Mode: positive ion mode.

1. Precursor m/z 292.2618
84.080 10 C5H10N+
86.060 10 C4H8NO+
88.075 38 C4H10NO+
95.085 3
100.075 40 C5H10NO+
126.127 3 C8H16N+
138.127 22 C9H16N+
154.122 41 C9H16NO+
156.137 40 C9H18NO+
168.137 20 C10H18NO+
222.184 33 C14H24NO+ loss of C5H10
224.200 77 C14H26NO+ loss of C5H8
262.216 3
292.262 100 C19H34NO+ (precursor)
Interpretation: The ion is C19H34NO+. Retention 352 s.

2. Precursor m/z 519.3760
96.080 1 C6H10N+
114.091 1 C6H12NO+
119.085 1 C9H11+
140.106 1 C8H14NO+
166.122 1 C10H16NO+
196.132 1 C11H18NO2+
246.220 10 C17H28N+
264.231 16 C17H30NO+
424.318 1 C28H42NO2+ loss of C2H9NO3
442.329 8 C28H44NO3+ loss of C2H7NO2
459.290 1
483.356 2 C30H47N2O3+ loss of 2 H2O
501.366 14 C30H49N2O4+ loss of H2O
519.376 100 C30H51N2O5+ (precursor)
Interpretation: The ion is C30H51N2O5+. Retention 359 s.

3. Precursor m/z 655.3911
85.064 1 C5H9O+
95.048 1 C6H7O+
148.074 2 C9H10NO+
162.090 1 C10H12NO+
235.119 3 C13H17NO3+•
251.114 2 C13H17NO4+•
408.251 2 C26H34NO3+
512.298 1 C30H42NO6+
518.286 2
536.297 11 C32H42NO6+
554.308 3 C32H44NO7+
619.361 2
637.380 12 C37H53N2O7+ loss of H2O
655.392 100 C37H55N2O8+ (precursor)
Interpretation: Best formula C37H54N2O8 as [M+H]+; not identified further. Retention 354 s.

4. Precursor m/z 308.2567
84.080 6 C5H10N+
86.060 7 C4H8NO+
87.044 16 C4H7O2+
98.059 15 C5H8NO+
102.054 10 C4H8NO2+
104.070 67 C4H10NO2+
116.070 44 C5H10NO2+
166.158 6 C11H20N+
170.117 43 C9H16NO2+
172.132 42 C9H18NO2+
184.132 21 C10H18NO2+
238.179 36 C14H24NO2+ loss of C5H10
240.194 90 C14H26NO2+ loss of C5H8
308.256 100 C19H34NO2+ (precursor)
Interpretation: The ion is C19H34NO2+. Retention 348 s.

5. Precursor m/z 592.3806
89.059 1
122.096 6 C8H12N+
123.103 1
140.106 80 C8H14NO+
222.184 1
514.349 2
532.360 5 C31H50NO6+ loss of C2H4O2
556.360 2
574.370 13 C33H52NO7+ loss of H2O
592.381 100 C33H54NO8+ (precursor)
Interpretation: The ion is C33H54NO8+. Retention 355 s.

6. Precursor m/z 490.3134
81.033 2
81.069 3
82.065 2
91.054 2
93.069 5 C7H9+
109.064 2
110.096 100 C7H12N+
150.127 3
416.313 10 C26H42NO3+ loss of C2H2O3
444.308 2
454.292 3
462.318 3
472.303 40 C28H42NO5+ loss of H2O
490.313 100 C28H44NO6+ (precursor)
Interpretation: The ion is C28H44NO6+. Retention 353 s.

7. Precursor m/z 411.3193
81.070 7 C6H9+
88.075 12 C4H10NO+
93.069 27 C7H9+
105.069 15 C8H9+
111.080 9 C7H11O+
112.075 7 C6H10NO+
114.091 36 C6H12NO+
119.085 7 C9H11+
130.085 18 C6H12NO2+
147.112 100 C6H15N2O2+
197.164 11 C11H21N2O+
215.174 69 C11H23N2O2+
325.247 22 C18H33N2O3+ loss of C5H10O
393.309 45 C23H41N2O3+ loss of H2O
Interpretation: C23H43N2O4+; most likely C23H42N2O4 as [M+H]+. No structure assigned. Retention 349 s.

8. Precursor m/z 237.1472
93.069 4 C7H9+
99.043 4 C5H7O2+
109.064 4 C7H9O+
121.064 5 C8H9O+
131.085 4 C10H11+
135.079 5 C9H11O+
137.059 6 C8H9O2+
139.074 4 C8H11O2+ loss of C6H10O
159.116 28 C12H15+ loss of C2H6O3
163.074 10 C10H11O2+ loss of C4H10O
177.126 9 C12H17O+ loss of C2H4O2
181.085 17 C10H13O3+ loss of C4H8
219.136 9 C14H19O2+ loss of H2O
237.147 100 C14H21O3+ (precursor)
Interpretation: The ion is C14H21O3+. Retention 350 s.

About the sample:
Source given for the study: environmental samples
Mass spectrometer: Q Exactive
Study design: Non-targeted metabolomics of solid-phase extracted dissolved organic matter from seawater and sea spray aerosol produced in a marine aerosol reactor tank during induced phytoplankton blooms. Samples come from several bloom stages and blanks.
Preparation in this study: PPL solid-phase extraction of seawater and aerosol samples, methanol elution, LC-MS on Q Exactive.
Time: bloom 1
Extract: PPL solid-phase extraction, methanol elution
Study: IIN - MART2018 Sea Spray Aerosol
MassIVE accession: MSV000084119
